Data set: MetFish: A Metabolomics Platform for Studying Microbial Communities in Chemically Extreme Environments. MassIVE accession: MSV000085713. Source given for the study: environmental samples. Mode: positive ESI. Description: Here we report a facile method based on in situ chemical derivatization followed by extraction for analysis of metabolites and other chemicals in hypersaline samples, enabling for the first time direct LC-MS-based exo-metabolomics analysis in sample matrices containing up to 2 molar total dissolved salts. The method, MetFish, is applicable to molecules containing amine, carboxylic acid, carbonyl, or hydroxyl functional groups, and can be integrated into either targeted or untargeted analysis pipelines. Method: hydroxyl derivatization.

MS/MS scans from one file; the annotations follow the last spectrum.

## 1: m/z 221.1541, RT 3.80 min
55.9352	137
57.0707	906	C4H9+
59.0500	113	C3H7O+
69.0707	156	C5H9+
83.0862	311	C6H11+
90.9483	252
95.0862	167	C7H11+
107.0862	270	C8H11+
109.0652	132	C7H9O+
109.1017	442	C8H13+
111.0810	739	C7H11O+
119.0859	226	C9H11+
121.0653	380	C8H9O+
121.1016	194	C9H13+
123.0807	130	C8H11O+ (loss of C6H10O)
123.1173	122	C9H15+ (loss of C5H6O2)
131.9509	124
133.1015	212	C10H13+ (loss of C4H8O2)
135.0808	109	C9H11O+ (loss of C5H10O)
135.1172	154	C10H15+ (loss of C4H6O2)
135.9456	105
137.0965	737	C9H13O+ (loss of C5H8O)
149.9615	185
151.1122	160	C10H15O+ (loss of C4H6O)
153.0913	407	C9H13O2+ (loss of C5H8)
157.9662	264
161.0964	592	C11H13O+ (loss of C3H8O)
164.9964	112
165.0914	517	C10H13O2+ (loss of C4H8)
175.1485	604	C13H19+ (loss of CH2O2)
175.9770	304
179.1069	111	C11H15O2+ (loss of C3H6)
193.1592	999	C13H21O+ (loss of CO)
203.1437	115	C14H19O+ (loss of H2O)
203.1795	126
221.1535	330	precursor
## 2: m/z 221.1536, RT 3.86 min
55.9353	112
57.0708	904	C4H9+
59.0500	128	C3H7O+
69.0706	171	C5H9+
72.9378	146
83.0862	307	C6H11+
84.9604	103
90.9484	267
95.0862	132	C7H11+
107.0861	273	C8H11+
107.9509	119
109.0653	151	C7H9O+
109.1017	455	C8H13+
111.0809	813	C7H11O+
119.0860	190	C9H11+
121.0652	343	C8H9O+
121.1015	158	C9H13+
123.0809	153	C8H11O+ (loss of C6H10O)
123.1173	133	C9H15+ (loss of C5H6O2)
131.9509	161
133.1014	210	C10H13+ (loss of C4H8O2)
134.9751	107
135.0806	138	C9H11O+ (loss of C5H10O)
135.1174	113	C10H15+ (loss of C4H6O2)
137.0964	776	C9H13O+ (loss of C5H8O)
149.9613	198
151.1119	152	C10H15O+ (loss of C4H6O)
153.0913	445	C9H13O2+ (loss of C5H8)
157.9664	276
161.0964	417	C11H13O+ (loss of C3H8O)
165.0913	471	C10H13O2+ (loss of C4H8)
175.1484	513	C13H19+ (loss of CH2O2)
175.9770	281
193.1591	999	C13H21O+ (loss of CO)
203.1442	106	C14H19O+ (loss of H2O)
221.1537	367	precursor
## 3: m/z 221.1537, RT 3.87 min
55.0551	97	C4H7+
57.0708	947	C4H9+
59.0500	111	C3H7O+
69.0707	194	C5H9+
83.0863	314	C6H11+
87.0448	109	C4H7O2+
90.9484	205
95.0863	133	C7H11+
107.0861	253	C8H11+
109.0654	183	C7H9O+
109.1017	487	C8H13+
111.0810	805	C7H11O+
119.0859	220	C9H11+
121.0652	386	C8H9O+
121.1016	166	C9H13+
123.0809	157	C8H11O+ (loss of C6H10O)
123.1171	141	C9H15+ (loss of C5H6O2)
125.9613	103
131.9509	127
133.1015	222	C10H13+ (loss of C4H8O2)
134.9751	110
135.0810	119	C9H11O+ (loss of C5H10O)
135.1172	160	C10H15+ (loss of C4H6O2)
137.0603	123	C8H9O2+ (loss of C6H12)
137.0965	759	C9H13O+ (loss of C5H8O)
149.9615	154
151.1119	150	C10H15O+ (loss of C4H6O)
153.0914	462	C9H13O2+ (loss of C5H8)
157.9663	201
161.0964	464	C11H13O+ (loss of C3H8O)
165.0913	564	C10H13O2+ (loss of C4H8)
175.1485	636	C13H19+ (loss of CH2O2)
175.9770	234
193.1592	999	C13H21O+ (loss of CO)
203.1440	121	C14H19O+ (loss of H2O)
221.1539	350	precursor
## 4: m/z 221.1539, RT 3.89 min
55.9352	142
57.0707	999	C4H9+
59.0500	129	C3H7O+
69.0707	210	C5H9+
72.9380	164
83.0862	346	C6H11+
87.0448	151	C4H7O2+
90.9483	357
95.0862	146	C7H11+
107.0860	259	C8H11+
109.0655	158	C7H9O+
109.1017	519	C8H13+
111.0810	883	C7H11O+
119.0860	199	C9H11+
121.0652	383	C8H9O+
121.1017	162	C9H13+
123.0809	166	C8H11O+ (loss of C6H10O)
123.1173	142	C9H15+ (loss of C5H6O2)
125.9615	158
131.9508	185
133.1016	251	C10H13+ (loss of C4H8O2)
134.9751	142
135.0809	157	C9H11O+ (loss of C5H10O)
135.1173	140	C10H15+ (loss of C4H6O2)
137.0965	783	C9H13O+ (loss of C5H8O)
149.9615	277
151.1123	123	C10H15O+ (loss of C4H6O)
153.0913	415	C9H13O2+ (loss of C5H8)
157.9664	408
161.0964	462	C11H13O+ (loss of C3H8O)
164.9965	116
165.0913	536	C10H13O2+ (loss of C4H8)
175.1485	550	C13H19+ (loss of CH2O2)
175.9770	403
193.1591	977	C13H21O+ (loss of CO)
221.1538	437	precursor
## 5: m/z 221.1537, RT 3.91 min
57.0708	900	C4H9+
59.0500	110	C3H7O+
69.0707	205	C5H9+
83.0862	304	C6H11+
87.0449	103	C4H7O2+
90.9484	232
95.0862	130	C7H11+
107.0861	276	C8H11+
109.0655	127	C7H9O+
109.1017	467	C8H13+
111.0810	787	C7H11O+
119.0861	188	C9H11+
121.0652	362	C8H9O+
121.1018	151	C9H13+
123.0810	142	C8H11O+ (loss of C6H10O)
123.1172	120	C9H15+ (loss of C5H6O2)
131.9509	129
133.1014	180	C10H13+ (loss of C4H8O2)
134.1095	103
134.9753	132
135.0810	110	C9H11O+ (loss of C5H10O)
135.1173	143	C10H15+ (loss of C4H6O2)
137.0598	111	C8H9O2+ (loss of C6H12)
137.0964	752	C9H13O+ (loss of C5H8O)
149.9615	183
151.1122	145	C10H15O+ (loss of C4H6O)
153.0914	386	C9H13O2+ (loss of C5H8)
157.9663	209
161.0964	424	C11H13O+ (loss of C3H8O)
164.9968	110
165.0914	541	C10H13O2+ (loss of C4H8)
175.1485	556	C13H19+ (loss of CH2O2)
175.9770	253
193.1592	999	C13H21O+ (loss of CO)
203.1436	119	C14H19O+ (loss of H2O)
221.1539	379	precursor
## 6: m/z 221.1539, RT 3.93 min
57.0708	999	C4H9+
59.0500	106	C3H7O+
69.0707	176	C5H9+
81.0706	118	C6H9+
83.0862	334	C6H11+
90.9484	233
95.0861	150	C7H11+
107.0861	266	C8H11+
109.0652	163	C7H9O+
109.1017	426	C8H13+
111.0810	803	C7H11O+
119.0861	198	C9H11+
121.0653	418	C8H9O+
121.1017	173	C9H13+
123.0809	148	C8H11O+ (loss of C6H10O)
123.1173	113	C9H15+ (loss of C5H6O2)
130.9795	112
131.9510	107
133.1015	227	C10H13+ (loss of C4H8O2)
134.9750	107
135.0810	128	C9H11O+ (loss of C5H10O)
135.1172	145	C10H15+ (loss of C4H6O2)
137.0602	119	C8H9O2+ (loss of C6H12)
137.0964	682	C9H13O+ (loss of C5H8O)
148.9897	226
149.9615	157
151.1122	153	C10H15O+ (loss of C4H6O)
153.0913	482	C9H13O2+ (loss of C5H8)
157.9666	196
161.0964	365	C11H13O+ (loss of C3H8O)
165.0913	536	C10H13O2+ (loss of C4H8)
175.1485	536	C13H19+ (loss of CH2O2)
175.9768	206
193.1591	973	C13H21O+ (loss of CO)
203.1444	116	C14H19O+ (loss of H2O)
221.1536	381	precursor
## 7: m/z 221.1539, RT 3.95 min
57.0708	965	C4H9+
59.0499	92	C3H7O+
69.0706	167	C5H9+
81.0706	92	C6H9+
83.0863	330	C6H11+
90.9483	130
95.0862	103	C7H11+
107.0861	244	C8H11+
109.0653	151	C7H9O+
109.1017	456	C8H13+
111.0810	815	C7H11O+
119.0860	204	C9H11+
121.0652	360	C8H9O+
121.1016	181	C9H13+
123.0810	152	C8H11O+ (loss of C6H10O)
123.1173	94	C9H15+ (loss of C5H6O2)
133.1015	215	C10H13+ (loss of C4H8O2)
134.1095	97
135.0810	145	C9H11O+ (loss of C5H10O)
135.1173	142	C10H15+ (loss of C4H6O2)
137.0601	99	C8H9O2+ (loss of C6H12)
137.0964	754	C9H13O+ (loss of C5H8O)
148.9897	104
149.9612	110
151.0757	89	C9H11O2+ (loss of C5H10)
151.1120	135	C10H15O+ (loss of C4H6O)
153.0914	441	C9H13O2+ (loss of C5H8)
157.9664	95
161.0964	347	C11H13O+ (loss of C3H8O)
165.0914	572	C10H13O2+ (loss of C4H8)
175.1486	575	C13H19+ (loss of CH2O2)
175.9769	111
193.1592	999	C13H21O+ (loss of CO)
203.1438	128	C14H19O+ (loss of H2O)
203.1800	85
221.1539	320	precursor
## 8: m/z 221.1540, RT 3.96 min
57.0708	952	C4H9+
59.0500	121	C3H7O+
69.0707	155	C5H9+
83.0862	312	C6H11+
90.9485	108
95.0862	119	C7H11+
107.0860	251	C8H11+
109.0655	133	C7H9O+
109.1017	486	C8H13+
111.0810	790	C7H11O+
119.0859	175	C9H11+
121.0651	333	C8H9O+
121.1017	160	C9H13+
123.0809	140	C8H11O+ (loss of C6H10O)
123.1173	81	C9H15+ (loss of C5H6O2)
130.9792	87
133.1015	232	C10H13+ (loss of C4H8O2)
134.1096	80
135.0808	113	C9H11O+ (loss of C5H10O)
135.1173	130	C10H15+ (loss of C4H6O2)
137.0601	93	C8H9O2+ (loss of C6H12)
137.0964	750	C9H13O+ (loss of C5H8O)
148.9897	110
149.9615	92
151.0759	87	C9H11O2+ (loss of C5H10)
151.1119	157	C10H15O+ (loss of C4H6O)
153.0913	410	C9H13O2+ (loss of C5H8)
161.0964	401	C11H13O+ (loss of C3H8O)
165.0915	512	C10H13O2+ (loss of C4H8)
175.1485	534	C13H19+ (loss of CH2O2)
175.9767	101
179.1073	95	C11H15O2+ (loss of C3H6)
193.1592	999	C13H21O+ (loss of CO)
203.1439	110	C14H19O+ (loss of H2O)
203.1797	85
221.1540	342	precursor
## 9: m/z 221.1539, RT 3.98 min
55.9353	138
57.0708	996	C4H9+
69.0707	198	C5H9+
72.9378	140
81.0706	123	C6H9+
83.0863	333	C6H11+
87.0447	127	C4H7O2+
90.9484	325
95.0862	146	C7H11+
107.0861	276	C8H11+
109.0654	130	C7H9O+
109.1017	514	C8H13+
111.0809	807	C7H11O+
119.0860	187	C9H11+
121.0652	400	C8H9O+
121.1017	174	C9H13+
123.0810	151	C8H11O+ (loss of C6H10O)
123.1170	122	C9H15+ (loss of C5H6O2)
125.9614	136
131.9510	162
133.1017	217	C10H13+ (loss of C4H8O2)
135.0809	121	C9H11O+ (loss of C5H10O)
135.1172	145	C10H15+ (loss of C4H6O2)
137.0964	885	C9H13O+ (loss of C5H8O)
149.9615	230
151.1124	139	C10H15O+ (loss of C4H6O)
153.0912	448	C9H13O2+ (loss of C5H8)
157.9664	283
161.0965	552	C11H13O+ (loss of C3H8O)
165.0914	571	C10H13O2+ (loss of C4H8)
175.1485	563	C13H19+ (loss of CH2O2)
175.9769	279
193.1591	999	C13H21O+ (loss of CO)
203.1439	136	C14H19O+ (loss of H2O)
203.1796	126
221.1537	355	precursor
## 10: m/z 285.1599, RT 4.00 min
57.0707	27
63.0004	27
71.0864	38
85.1020	12
160.9772	12
188.0708	23
238.0867	10
239.0940	27
240.1026	20
255.1127	81	C15H15N2O2+ (loss of C2H6)
268.9793	11
269.1287	106	C16H17N2O2+ (loss of CH4)
270.1018	87
270.1365	999
271.1398	127
283.1447	35
285.1600	962	precursor
## 11: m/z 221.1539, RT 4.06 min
57.0707	999	C4H9+
59.0500	99	C3H7O+
69.0707	160	C5H9+
83.0862	294	C6H11+
87.0447	91	C4H7O2+
90.9484	191
95.0864	138	C7H11+
107.0860	240	C8H11+
109.0654	149	C7H9O+
109.1016	474	C8H13+
111.0809	757	C7H11O+
119.0859	181	C9H11+
121.0653	316	C8H9O+
121.1016	166	C9H13+
123.0810	139	C8H11O+ (loss of C6H10O)
123.1171	131	C9H15+ (loss of C5H6O2)
125.9612	90
133.1015	213	C10H13+ (loss of C4H8O2)
135.0809	107	C9H11O+ (loss of C5H10O)
135.1173	122	C10H15+ (loss of C4H6O2)
137.0602	100	C8H9O2+ (loss of C6H12)
137.0964	645	C9H13O+ (loss of C5H8O)
149.9613	118
151.0756	84	C9H11O2+ (loss of C5H10)
151.1119	146	C10H15O+ (loss of C4H6O)
153.0914	406	C9H13O2+ (loss of C5H8)
157.9665	120
161.0964	476	C11H13O+ (loss of C3H8O)
165.0913	553	C10H13O2+ (loss of C4H8)
175.1485	515	C13H19+ (loss of CH2O2)
175.9767	120
179.1071	83	C11H15O2+ (loss of C3H6)
193.1591	983	C13H21O+ (loss of CO)
203.1437	117	C14H19O+ (loss of H2O)
203.1801	87
221.1535	367	precursor
## 12: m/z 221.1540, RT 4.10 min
55.9353	123
57.0708	959	C4H9+
69.0707	178	C5H9+
72.9378	101
83.0862	292	C6H11+
90.9484	234
95.0862	142	C7H11+
107.0861	228	C8H11+
107.9510	107
109.0652	180	C7H9O+
109.1017	502	C8H13+
111.0810	799	C7H11O+
119.0860	188	C9H11+
121.0651	392	C8H9O+
121.1016	162	C9H13+
123.0809	128	C8H11O+ (loss of C6H10O)
123.1170	104	C9H15+ (loss of C5H6O2)
131.9510	155
133.1017	235	C10H13+ (loss of C4H8O2)
134.9749	107
135.0808	137	C9H11O+ (loss of C5H10O)
135.1175	135	C10H15+ (loss of C4H6O2)
137.0600	102	C8H9O2+ (loss of C6H12)
137.0965	694	C9H13O+ (loss of C5H8O)
149.9612	176
151.1122	140	C10H15O+ (loss of C4H6O)
153.0913	453	C9H13O2+ (loss of C5H8)
157.9662	212
161.0964	437	C11H13O+ (loss of C3H8O)
165.0913	569	C10H13O2+ (loss of C4H8)
175.1484	554	C13H19+ (loss of CH2O2)
175.9772	177
179.1077	103	C11H15O2+ (loss of C3H6)
193.1591	999	C13H21O+ (loss of CO)
203.1796	104
221.1537	401	precursor
## 13: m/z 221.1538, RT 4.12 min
55.9352	131
57.0708	860	C4H9+
69.0707	196	C5H9+
72.9379	149
83.0862	278	C6H11+
87.0448	111	C4H7O2+
90.9484	316
95.0863	105	C7H11+
107.0860	215	C8H11+
107.9509	108
109.0653	154	C7H9O+
109.1018	443	C8H13+
111.0810	812	C7H11O+
119.0860	188	C9H11+
121.0653	367	C8H9O+
121.1016	146	C9H13+
123.0810	152	C8H11O+ (loss of C6H10O)
125.9613	109
131.9511	162
133.1017	189	C10H13+ (loss of C4H8O2)
134.9753	131
135.0807	126	C9H11O+ (loss of C5H10O)
135.1175	147	C10H15+ (loss of C4H6O2)
137.0965	706	C9H13O+ (loss of C5H8O)
148.9898	110
149.9614	201
151.1124	141	C10H15O+ (loss of C4H6O)
153.0914	465	C9H13O2+ (loss of C5H8)
157.9662	248
161.0965	452	C11H13O+ (loss of C3H8O)
165.0914	544	C10H13O2+ (loss of C4H8)
175.1486	555	C13H19+ (loss of CH2O2)
175.9769	219
193.1593	999	C13H21O+ (loss of CO)
203.1437	117	C14H19O+ (loss of H2O)
221.1539	334	precursor
## 14: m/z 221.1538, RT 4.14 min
55.9353	106
57.0708	856	C4H9+
59.0499	105	C3H7O+
69.0707	194	C5H9+
72.9380	117
83.0863	283	C6H11+
90.9484	250
95.0862	113	C7H11+
107.0861	227	C8H11+
109.0654	126	C7H9O+
109.1017	459	C8H13+
111.0810	849	C7H11O+
119.0860	165	C9H11+
121.0652	366	C8H9O+
121.1018	140	C9H13+
123.0808	140	C8H11O+ (loss of C6H10O)
123.1172	106	C9H15+ (loss of C5H6O2)
125.9615	103
131.9512	113
133.1016	267	C10H13+ (loss of C4H8O2)
134.9752	128
135.0809	116	C9H11O+ (loss of C5H10O)
135.1173	131	C10H15+ (loss of C4H6O2)
137.0964	719	C9H13O+ (loss of C5H8O)
148.9897	116
149.9614	177
151.1120	157	C10H15O+ (loss of C4H6O)
153.0913	426	C9H13O2+ (loss of C5H8)
157.9663	262
161.0964	445	C11H13O+ (loss of C3H8O)
165.0914	568	C10H13O2+ (loss of C4H8)
175.1485	559	C13H19+ (loss of CH2O2)
175.9769	243
193.1591	999	C13H21O+ (loss of CO)
203.1443	111	C14H19O+ (loss of H2O)
221.1537	357	precursor
## 15: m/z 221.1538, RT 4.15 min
57.0708	943	C4H9+
59.0500	106	C3H7O+
69.0706	200	C5H9+
83.0862	290	C6H11+
90.9484	201
95.0862	115	C7H11+
107.0861	250	C8H11+
109.0655	141	C7H9O+
109.1017	471	C8H13+
111.0809	834	C7H11O+
119.0860	163	C9H11+
121.0652	394	C8H9O+
121.1016	182	C9H13+
123.0808	123	C8H11O+ (loss of C6H10O)
123.1174	114	C9H15+ (loss of C5H6O2)
131.9509	105
133.1016	203	C10H13+ (loss of C4H8O2)
134.1096	114
134.9747	112
135.0810	142	C9H11O+ (loss of C5H10O)
135.1171	127	C10H15+ (loss of C4H6O2)
137.0965	744	C9H13O+ (loss of C5H8O)
148.9901	98
149.9615	155
151.1120	158	C10H15O+ (loss of C4H6O)
153.0913	444	C9H13O2+ (loss of C5H8)
157.9664	181
161.0963	333	C11H13O+ (loss of C3H8O)
164.9969	112
165.0913	484	C10H13O2+ (loss of C4H8)
175.1485	526	C13H19+ (loss of CH2O2)
175.9769	177
179.1071	111	C11H15O2+ (loss of C3H6)
193.1592	999	C13H21O+ (loss of CO)
203.1437	104	C14H19O+ (loss of H2O)
221.1539	365	precursor
## 16: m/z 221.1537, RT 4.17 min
55.9354	93
57.0708	913	C4H9+
59.0500	99	C3H7O+
69.0706	226	C5H9+
72.9379	95
81.0704	92	C6H9+
83.0862	316	C6H11+
90.9484	166
95.0864	125	C7H11+
107.0860	267	C8H11+
109.0655	138	C7H9O+
109.1017	528	C8H13+
111.0810	811	C7H11O+
119.0859	184	C9H11+
121.0653	391	C8H9O+
121.1016	193	C9H13+
123.0810	127	C8H11O+ (loss of C6H10O)
123.1173	121	C9H15+ (loss of C5H6O2)
133.1016	238	C10H13+ (loss of C4H8O2)
134.1100	111
135.0809	151	C9H11O+ (loss of C5H10O)
135.1171	138	C10H15+ (loss of C4H6O2)
137.0604	107	C8H9O2+ (loss of C6H12)
137.0964	810	C9H13O+ (loss of C5H8O)
149.9613	131
151.1122	140	C10H15O+ (loss of C4H6O)
153.0914	438	C9H13O2+ (loss of C5H8)
157.9663	198
161.0964	651	C11H13O+ (loss of C3H8O)
165.0915	579	C10H13O2+ (loss of C4H8)
175.1486	502	C13H19+ (loss of CH2O2)
175.9771	193
193.1592	999	C13H21O+ (loss of CO)
203.1441	119	C14H19O+ (loss of H2O)
203.1800	103
221.1539	389	precursor
## 17: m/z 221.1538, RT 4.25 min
55.9353	100
57.0708	999	C4H9+
69.0706	182	C5H9+
72.9377	139
83.0862	285	C6H11+
90.9484	263
95.0863	133	C7H11+
107.0859	280	C8H11+
107.9510	119
109.0654	163	C7H9O+
109.1017	433	C8H13+
111.0810	759	C7H11O+
119.0860	170	C9H11+
121.0652	348	C8H9O+
121.1018	177	C9H13+
123.0809	134	C8H11O+ (loss of C6H10O)
123.1172	111	C9H15+ (loss of C5H6O2)
125.9612	125
131.9509	154
133.1015	214	C10H13+ (loss of C4H8O2)
134.9751	119
135.0807	112	C9H11O+ (loss of C5H10O)
135.1175	108	C10H15+ (loss of C4H6O2)
137.0965	652	C9H13O+ (loss of C5H8O)
149.9613	270
151.1124	150	C10H15O+ (loss of C4H6O)
153.0914	414	C9H13O2+ (loss of C5H8)
157.9663	310
161.0964	482	C11H13O+ (loss of C3H8O)
164.9970	102
165.0913	485	C10H13O2+ (loss of C4H8)
175.1484	517	C13H19+ (loss of CH2O2)
175.9771	296
193.1592	971	C13H21O+ (loss of CO)
203.1437	98	C14H19O+ (loss of H2O)
221.1537	315	precursor
## 18: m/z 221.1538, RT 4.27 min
55.9352	136
57.0708	957	C4H9+
69.0707	183	C5H9+
72.9379	170
83.0863	302	C6H11+
87.0448	107	C4H7O2+
90.9483	345
95.0862	122	C7H11+
107.0861	228	C8H11+
107.9510	144
109.0654	143	C7H9O+
109.1016	496	C8H13+
111.0809	808	C7H11O+
119.0861	204	C9H11+
121.0652	418	C8H9O+
121.1016	178	C9H13+
123.0810	129	C8H11O+ (loss of C6H10O)
123.1173	121	C9H15+ (loss of C5H6O2)
125.9613	144
131.9508	192
133.1013	245	C10H13+ (loss of C4H8O2)
134.9749	175
135.0811	136	C9H11O+ (loss of C5H10O)
135.1174	152	C10H15+ (loss of C4H6O2)
137.0964	719	C9H13O+ (loss of C5H8O)
149.9614	284
151.1122	150	C10H15O+ (loss of C4H6O)
153.0914	447	C9H13O2+ (loss of C5H8)
157.9663	365
161.0964	450	C11H13O+ (loss of C3H8O)
164.9970	137
165.0914	493	C10H13O2+ (loss of C4H8)
175.1485	600	C13H19+ (loss of CH2O2)
175.9769	354
193.1592	999	C13H21O+ (loss of CO)
221.1536	348	precursor

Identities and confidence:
1 (221.1541): Ion formula C14H21O2+; adduct and structure open.
2 (221.1536): Ion formula C14H21O2+; adduct and structure open.
3 (221.1537): Ion formula C14H21O2+; adduct and structure open.
4 (221.1539): Ion formula C14H21O2+; adduct and structure open.
5 (221.1537): Ion formula C14H21O2+; adduct and structure open.
6 (221.1539): Ion formula C14H21O2+; adduct and structure open.
7 (221.1539): Ion formula C14H21O2+; adduct and structure open.
8 (221.1540): Ion formula C14H21O2+; adduct and structure open.
9 (221.1539): Ion formula C14H21O2+; adduct and structure open.
10 (285.1599): Tentative composition C17H21N2O2+.
11 (221.1539): Ion formula C14H21O2+; adduct and structure open.
12 (221.1540): Ion formula C14H21O2+; adduct and structure open.
13 (221.1538): Ion formula C14H21O2+; adduct and structure open.
14 (221.1538): Ion formula C14H21O2+; adduct and structure open.
15 (221.1538): Ion formula C14H21O2+; adduct and structure open.
16 (221.1537): Ion formula C14H21O2+; adduct and structure open.
17 (221.1538): Ion formula C14H21O2+; adduct and structure open.
18 (221.1538): Ion formula C14H21O2+; adduct and structure open.
